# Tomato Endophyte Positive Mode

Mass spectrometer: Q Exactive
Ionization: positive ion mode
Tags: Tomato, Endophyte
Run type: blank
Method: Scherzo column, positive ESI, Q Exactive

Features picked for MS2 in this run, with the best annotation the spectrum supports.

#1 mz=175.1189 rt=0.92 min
strong (>30%): 175.1189 [C6H15N4O2+ precursor] 116.0705 [C5H10NO2+] 70.0654 [C4H8N+]
medium (5-30%): 158.0924 [C6H12N3O2+] 130.0974 [C5H12N3O+] 112.0868 [C5H10N3+]
weak (<5%): 157.1084 84.0808 72.0810 [C4H10N+]
Annotation: The ion is C6H15N4O2+.

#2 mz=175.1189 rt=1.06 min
strong (>30%): 175.1193 [C6H15N4O2+ precursor] 116.0706 [C5H10NO2+] 70.0654 [C4H8N+]
medium (5-30%): 158.0924 [C6H12N3O2+] 130.0974 [C5H12N3O+] 112.0869 [C5H10N3+] 84.0809 [C5H10N+]
weak (<5%): 157.1084 129.1022 115.0866 72.0811 [C4H10N+]
Annotation: The ion is C6H15N4O2+. Class: Carboxylic acids and derivatives. May be an in-source fragment.

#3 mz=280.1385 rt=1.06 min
strong (>30%): 262.1282 [C11H20NO6+]
medium (5-30%): 280.1385 [C11H22NO7+ precursor] 244.1178 [C11H18NO5+] 196.0968 [C10H14NO3+] 142.0863 [C7H12NO2+] 130.0863 [C6H12NO2+] 112.0757 [C6H10NO+] 101.0597 100.0756 [C5H10NO+] 97.0284 [C5H5O2+] 84.0808 [C5H10N+]
weak (<5%): 226.1074 [C11H16NO4+] 208.0968 [C11H14NO3+] 118.0862 [C5H12NO2+]
Annotation: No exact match. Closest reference: a known compound, CC(CO)NC(C=O)C(O)C(O)C(O)CO ([M+H]+ 238.1285), shifted by +42.0106 (+C2H2O). 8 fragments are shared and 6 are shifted. Formula C11H21NO7, [M+H]+. The link is tentative.

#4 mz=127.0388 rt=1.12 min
strong (>30%): 127.0389 [C6H7O3+ precursor] 109.0284 [C6H5O2+] 81.0337 [C5H5O+]
medium (5-30%): 99.0441 [C5H7O2+] 97.0284 85.0285 [C4H5O2+] 83.0129 [C4H3O2+] 71.0494 [C4H7O+]
Annotation: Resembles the [M+H]+ spectrum of a known compound (Cc1cc(O)c(C)o1, m/z 113.0597); the precursor differs by +O -H2. 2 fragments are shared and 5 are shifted. Formula C6H6O3, [M+H]+. Likely change: CH2 oxidized to a carbonyl. The link is tentative.

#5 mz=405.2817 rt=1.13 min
strong (>30%): 288.2025 [C12H26N5O3+] 118.0862 [C5H12NO2+]
medium (5-30%): 271.1760 [C12H23N4O3+] 175.1189 [C6H15N4O2+] 158.0925 [C6H12N3O2+] 156.1131 [C7H14N3O+] 86.0965 [C5H12N+] 70.0654 [C4H8N+]
weak (<5%): 253.1655 116.0706 [C5H10NO2+] 112.0868
Annotation: The ion is C17H37N6O5+. This ion alone may not settle the call.

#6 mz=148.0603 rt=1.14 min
strong (>30%): 84.0445 [C4H6NO+]
medium (5-30%): 130.0498 [C5H8NO3+] 102.0549 [C4H8NO2+]
weak (<5%): 148.0603 [C5H10NO4+ precursor] 85.0284
Annotation: C5H9NO4, seen as [M+H]+; assigned to glutamic acid, NC(CCC(=O)O)C(=O)O. Class: Carboxylic acids and derivatives.
Possible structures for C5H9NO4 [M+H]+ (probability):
94% glutamic acid, NC(CCC(=O)O)C(=O)O
6% none of these

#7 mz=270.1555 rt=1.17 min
strong (>30%): 270.1559 [C11H20N5O3+ precursor] 211.1077 [C10H15N2O3+] 210.1237 [C10H16N3O2+]
medium (5-30%): 253.1294 [C11H17N4O3+] 236.1031 183.1128 [C9H15N2O2+] 165.1024 [C9H13N2O+] 164.1181 [C9H14N3+] 141.0659 [C6H9N2O2+] 98.0600 [C5H8NO+] 86.0601 [C4H8NO+]
weak (<5%): 182.1289 [C9H16N3O+] 120.0808 [C8H10N+] 70.0654 [C4H8N+]
Annotation: C11H20N5O3+; most likely C11H19N5O3 as [M+H]+. No structure assigned.
Possible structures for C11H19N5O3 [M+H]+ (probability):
20% N=C(N)NCCCC1NC(=O)C2CC(O)CN2C1=O (in silico)
80% none of these

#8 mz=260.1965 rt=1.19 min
strong (>30%): 84.0808 [C5H10N+]
medium (5-30%): 260.1965 [C12H26N3O3+ precursor] 243.1702 [C12H23N2O3+] 147.1127 [C6H15N2O2+] 130.0862 [C6H12NO2+] 129.1021 [C6H13N2O+]
weak (<5%): 101.1073 [C5H13N2+] 86.0964 [C5H12N+]
Annotation: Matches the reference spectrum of H-Lys-Leu-OH. Formula C12H25N3O3, ion [M+H]+, structure CC(C)CC(NC(=O)C(N)CCCCN)C(=O)O. A positional isomer or stereoisomer could give the same spectrum.

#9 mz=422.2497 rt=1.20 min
strong (>30%): 338.2071 [C17H28N3O4+] 241.1546 [C12H21N2O3+] 195.1492 [C11H19N2O+] 84.0809 [C5H10N+] 82.0653 [C5H8N+]
medium (5-30%): 422.2495 [C18H36N3O8+ precursor] 404.2392 [C18H34N3O7+] 386.2291 [C18H32N3O6+] 368.2182 [C18H30N3O5+] 260.1965 [C12H26N3O3+] 243.1701 [C12H23N2O3+] 225.1235 [C11H17N2O3+] 86.0965 [C5H12N+] 81.0336 [C5H5O+]
Annotation: C18H36N3O8+; most likely C18H35N3O8 as [M+H]+. No structure assigned. Class: Carboxylic acids and derivatives.

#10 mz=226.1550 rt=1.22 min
strong (>30%): 226.1551 [C11H20N3O2+ precursor] 209.1285 [C11H17N2O2+] 125.0710 [C6H9N2O+]
medium (5-30%): 181.1335 [C10H17N2O+] 84.0809 [C5H10N+] 70.0654 [C4H8N+]
weak (<5%): 154.0737 153.0659 129.1023 112.0757
Annotation: C11H20N3O2+; most likely C11H19N3O2 as [M+H]+. No structure assigned. Class: Carboxylic acids and derivatives.
Possible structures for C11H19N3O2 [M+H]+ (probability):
30% NCCCCC1NC(=O)C2CCCN2C1=O
70% none of these

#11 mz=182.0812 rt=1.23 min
strong (>30%): 165.0547 [C9H9O3+] 136.0757 [C8H10NO+] 123.0440 [C7H7O2+] 119.0491 [C8H7O+]
medium (5-30%): 147.0440 [C9H7O2+] 95.0492 [C6H7O+] 91.0542 [C7H7+]
weak (<5%): 182.0810 [C9H12NO3+ precursor] 96.0444 87.0441
Annotation: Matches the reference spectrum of Tyrosine. Formula C9H11NO3, ion [M+H]+, structure NC(Cc1ccc(O)cc1)C(=O)O. A positional isomer or stereoisomer could give the same spectrum. (Organic acids and derivatives / Carboxylic acids and derivatives)

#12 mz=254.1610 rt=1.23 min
strong (>30%): 254.1611 [C11H20N5O2+ precursor] 195.1128 [C10H15N2O2+]
medium (5-30%): 237.1347 [C11H17N4O2+] 194.1288 [C10H16N3O+] 167.1180 [C9H15N2O+] 125.0709 [C6H9N2O+] 98.0601 [C5H8NO+] 70.0654 [C4H8N+]
weak (<5%): 166.1339
Annotation: The ion is C11H20N5O2+. Class: Carboxylic acids and derivatives.

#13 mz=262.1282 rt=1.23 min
strong (>30%): 262.1281 [C11H20NO6+ precursor] 244.1178 [C11H18NO5+] 216.1232 [C10H18NO4+] 198.1124 [C10H16NO3+] 118.0863 [C5H12NO2+] 84.0809 [C5H10N+] 72.0810 [C4H10N+]
medium (5-30%): 234.1338 [C10H20NO5+] 130.0863 [C6H12NO2+] 127.0390 [C6H7O3+] 112.0393 [C5H6NO2+] 102.0913 [C5H12NO+] 97.0284 [C5H5O2+] 86.0965 [C5H12N+]
Annotation: The ion is C11H20NO6+. Class: Carboxylic acids and derivatives.

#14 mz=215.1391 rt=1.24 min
strong (>30%): 116.0706 [C5H10NO2+] 72.0810 [C4H10N+ valine immonium] 70.0654 [C4H8N+ pyrrolinium (proline/pyrrolidine immonium)]
medium (5-30%): 215.1390 [C10H19N2O3+ precursor] 86.0964 [C5H12N+]
weak (<5%): 170.0710 152.0706 [C8H10NO2+] 127.0865 [C6H11N2O+]
Annotation: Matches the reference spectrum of Valylproline. Formula C10H18N2O3, ion [M+H]+, structure CC(C)C(N)C(=O)N1CCCC1C(=O)O.

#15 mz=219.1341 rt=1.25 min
strong (>30%): 86.0965 [C5H12N+] 74.0603 [C3H8NO+]
medium (5-30%): 219.1344 [C9H19N2O4+ precursor] 173.1285 [C8H17N2O2+] 132.1019 [C6H14NO2+] 118.0862 [C5H12NO2+] 72.0810 [C4H10N+]
weak (<5%): 201.1233 [C9H17N2O3+] 128.1069 101.0709 90.0549 84.0809 84.0445 [C4H6NO+]
Annotation: C9H19N2O4+; most likely C9H18N2O4 as [M+H]+. No structure assigned. Class: Carboxylic acids and derivatives.

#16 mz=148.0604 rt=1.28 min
strong (>30%): 84.0445 [C4H6NO+]
medium (5-30%): 130.0499 [C5H8NO3+] 102.0550 [C4H8NO2+]
weak (<5%): 148.0603 [C5H10NO4+ precursor] 85.0285
Annotation: C5H9NO4, seen as [M+H]+; assigned to glutamic acid, NC(CCC(=O)O)C(=O)O.
Possible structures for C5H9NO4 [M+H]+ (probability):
94% glutamic acid, NC(CCC(=O)O)C(=O)O
6% none of these

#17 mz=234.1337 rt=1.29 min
strong (>30%): 188.1282 [C9H18NO3+] 128.1069 [C7H14NO+] 86.0965 [C5H12N+]
medium (5-30%): 234.1335 [C10H20NO5+ precursor] 216.1231 [C10H18NO4+] 198.1124 [C10H16NO3+] 174.1125 [C8H16NO3+] 170.1176 [C9H16NO2+] 132.1019 [C6H14NO2+] 98.0964 [C6H12N+] 96.0443 [C5H6NO+] 87.0997 84.0808 [C5H10N+] 74.0603 [C3H8NO+]
Annotation: C10H20NO5+; most likely C10H19NO5 as [M+H]+. No structure assigned. Class: Carboxylic acids and derivatives.
Possible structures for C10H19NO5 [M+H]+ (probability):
16% CC(C)CC(NCC(O)CC(=O)O)C(=O)O (in silico)
11% CC(C)CC(NCCC(O)C(=O)O)C(=O)O
73% none of these

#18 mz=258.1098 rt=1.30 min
strong (>30%): 104.1070 [C5H14NO+]
medium (5-30%): 258.1097 [C8H21NO6P+ precursor] 212.1279 184.0734 [C5H15NO4P+] 124.9998 [C2H6O4P+] 97.0284 86.0965 [C5H12N+] 84.0809 70.0654
weak (<5%): 143.0578 129.1022 112.0393 84.0446 72.0811
Annotation: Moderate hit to Glycero-3-phosphocholine, C[N+](C)(C)CCOP(=O)([O-])OCC(O)CO; C8H20NO6P as [M+H]+. The formula is firmer than the structure. Compound class: Lipids and lipid-like molecules / Glycerophospholipids.

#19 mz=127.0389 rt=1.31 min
strong (>30%): 127.0390 [C6H7O3+ precursor] 109.0285 [C6H5O2+] 81.0336 [C5H5O+]
medium (5-30%): 99.0441 [C5H7O2+] 97.0284 71.0494 [C4H7O+]
weak (<5%): 110.0237 85.0285 [C4H5O2+] 84.0808 83.0492 83.0129 [C4H3O2+] 82.0652 70.0654
Annotation: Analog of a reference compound (Cc1cc(O)c(C)o1); mass difference +13.9793, +O -H2. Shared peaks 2, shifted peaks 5. Formula C6H6O3, [M+H]+. Likely change: CH2 oxidized to a carbonyl. The scaffold is a hypothesis.

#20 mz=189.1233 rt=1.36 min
strong (>30%): 86.0965 [C5H12N+]
medium (5-30%): 143.1179 [C7H15N2O+] 132.1019 [C6H14NO2+] 126.0913 [C7H12NO+] 86.0601 [C4H8NO+] 84.0809 [C5H10N+] 72.0810 [C4H10N+]
weak (<5%): 189.1227 [C8H17N2O3+ precursor] 130.0862 118.0862 75.0555
Annotation: The ion is C8H17N2O3+. Class: Carboxylic acids and derivatives. May be an in-source fragment.

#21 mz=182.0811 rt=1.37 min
strong (>30%): 136.0757 [C8H10NO+] 123.0440 [C7H7O2+] 119.0491 [C8H7O+]
medium (5-30%): 165.0547 [C9H9O3+] 147.0440 [C9H7O2+] 95.0491 [C6H7O+] 91.0542 [C7H7+]
weak (<5%): 182.0811 [C9H12NO3+ precursor]
Annotation: [M+H]+, C9H11NO3, NC(Cc1ccc(O)cc1)C(=O)O, Tyrosine [level 2]. Compound class: Organic acids and derivatives / Carboxylic acids and derivatives.

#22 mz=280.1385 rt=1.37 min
strong (>30%): 262.1282 [C11H20NO6+] 244.1177 [C11H18NO5+] 216.1232 [C10H18NO4+]
medium (5-30%): 234.1336 [C10H20NO5+] 221.0185 198.1124 [C10H16NO3+] 130.0862 [C6H12NO2+] 127.0389 118.0862 [C5H12NO2+] 104.1070 102.0913 [C5H12NO+] 97.0284 [C5H5O2+] 84.0808 [C5H10N+] 72.0810 [C4H10N+]
Annotation: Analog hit: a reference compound | CC(C)(C)C(N)C(=O)OCC(=O)C(O)C(O)C(O)CO | [M+H]+ | delta -14.0157 | -CH2. 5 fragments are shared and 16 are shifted. Formula C11H21NO7, [M+H]+. Most simply one CH2 fewer (demethylated form or lower homolog), position undetermined. The scaffold is a hypothesis.

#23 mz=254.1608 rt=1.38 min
strong (>30%): 254.1610 [C11H20N5O2+ precursor] 195.1127 [C10H15N2O2+]
medium (5-30%): 194.1288 [C10H16N3O+] 167.1179 [C9H15N2O+] 125.0709 [C6H9N2O+] 98.0600 [C5H8NO+] 70.0654 [C4H8N+]
weak (<5%): 237.1347 [C11H17N4O2+] 166.1340 155.0426
Annotation: The ion is C11H20N5O2+. Class: Carboxylic acids and derivatives.

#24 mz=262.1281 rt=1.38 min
strong (>30%): 262.1281 [C11H20NO6+ precursor] 244.1178 [C11H18NO5+] 216.1232 [C10H18NO4+] 198.1124 [C10H16NO3+] 118.0862 [C5H12NO2+] 84.0808 [C5H10N+] 72.0810 [C4H10N+]
medium (5-30%): 234.1337 [C10H20NO5+] 130.0863 [C6H12NO2+] 127.0390 [C6H7O3+] 112.0393 [C5H6NO2+] 102.0913 [C5H12NO+] 97.0284 [C5H5O2+] 87.0315
Annotation: The ion is C11H20NO6+. Class: Carboxylic acids and derivatives.

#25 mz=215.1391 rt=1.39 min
strong (>30%): 116.0706 [C5H10NO2+] 72.0810 [C4H10N+ valine immonium] 70.0654 [C4H8N+ pyrrolinium (proline/pyrrolidine immonium)]
medium (5-30%): 215.1389 [C10H19N2O3+ precursor] 102.0550 86.0601
weak (<5%): 86.0965 [C5H12N+]
Annotation: [M+H]+ of Valylproline (C10H18N2O3); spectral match. CC(C)C(N)C(=O)N1CCCC1C(=O)O Stereochemistry is not determined. (Carboxylic acids and derivatives)

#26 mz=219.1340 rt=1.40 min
strong (>30%): 173.1285 [C8H17N2O2+] 132.1019 [C6H14NO2+] 86.0965 [C5H12N+]
medium (5-30%): 219.1339 [C9H19N2O4+ precursor] 201.1231 [C9H17N2O3+] 156.0656 116.9859 114.0550 98.9753 87.0553 [C3H7N2O+] 86.0602 84.0445 74.0603 72.0810
Annotation: [M+H]+ of C9H18N2O4. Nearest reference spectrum Serylleucine, CC(C)CC(NC(=O)C(N)CO)C(=O)O; the fit is partial, so an isomer is as likely. Class: Organic acids and derivatives > Carboxylic acids and derivatives.

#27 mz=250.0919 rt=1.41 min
strong (>30%): 250.0920 [C9H16NO7+ precursor] 214.0710 [C9H12NO5+] 204.0867 [C8H14NO5+] 168.0655 [C8H10NO3+] 148.0604 [C5H10NO4+] 142.0499 [C6H8NO3+] 140.0705 [C7H10NO2+] 130.0499 [C5H8NO3+] 126.0549 [C6H8NO2+] 114.0549 [C5H8NO2+] 102.0549 [C4H8NO2+] 98.0600 [C5H8NO+] 85.0285 [C4H5O2+] 84.0445 [C4H6NO+]
Annotation: C9H16NO7+; most likely C9H15NO7 as [M+H]+. No structure assigned. Class: Carboxylic acids and derivatives.
Possible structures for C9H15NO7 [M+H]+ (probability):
15% O=C(O)CCC(NCCC(O)C(=O)O)C(=O)O (in silico)
3% CC(N=CC1(O)OCC(O)C(O)C1O)C(=O)O
3% O=C(O)CCC(NCC(O)CC(=O)O)C(=O)O (in silico)
79% none of these

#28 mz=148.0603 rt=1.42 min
strong (>30%): 84.0445 [C4H6NO+]
medium (5-30%): 130.0499 [C5H8NO3+] 102.0550 [C4H8NO2+]
weak (<5%): 148.0604 [C5H10NO4+ precursor] 85.0284
Annotation: C5H9NO4, seen as [M+H]+; assigned to glutamic acid, NC(CCC(=O)O)C(=O)O. Class: Carboxylic acids and derivatives.
Possible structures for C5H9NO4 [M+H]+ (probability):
94% glutamic acid, NC(CCC(=O)O)C(=O)O
6% none of these

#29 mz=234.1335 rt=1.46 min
strong (>30%): 188.1282 [C9H18NO3+] 128.1069 [C7H14NO+] 86.0965 [C5H12N+]
medium (5-30%): 234.1333 [C10H20NO5+ precursor] 216.1228 [C10H18NO4+] 216.0872 198.1125 [C10H16NO3+] 174.1125 [C8H16NO3+] 170.1177 [C9H16NO2+] 152.1070 [C9H14NO+] 132.1019 [C6H14NO2+] 88.0393 [C3H6NO2+] 84.0809 [C5H10N+] 74.0603 [C3H8NO+]
Annotation: C10H20NO5+; most likely C10H19NO5 as [M+H]+. No structure assigned.
Possible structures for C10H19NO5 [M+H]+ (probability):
16% CC(C)CC(NCC(O)CC(=O)O)C(=O)O (in silico)
84% none of these

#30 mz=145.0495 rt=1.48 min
strong (>30%): 99.0441 [C5H7O2+] 85.0285 [C4H5O2+] 70.0290
medium (5-30%): 145.0497 [C6H9O4+ precursor] 127.0390 [C6H7O3+] 122.0192 97.0284 [C5H5O2+] 83.0128 [C4H3O2+] 81.0336 [C5H5O+] 74.0239 71.0494 [C4H7O+]
weak (<5%): 121.9662 109.0284 88.0395
Annotation: The ion is C6H9O4+.
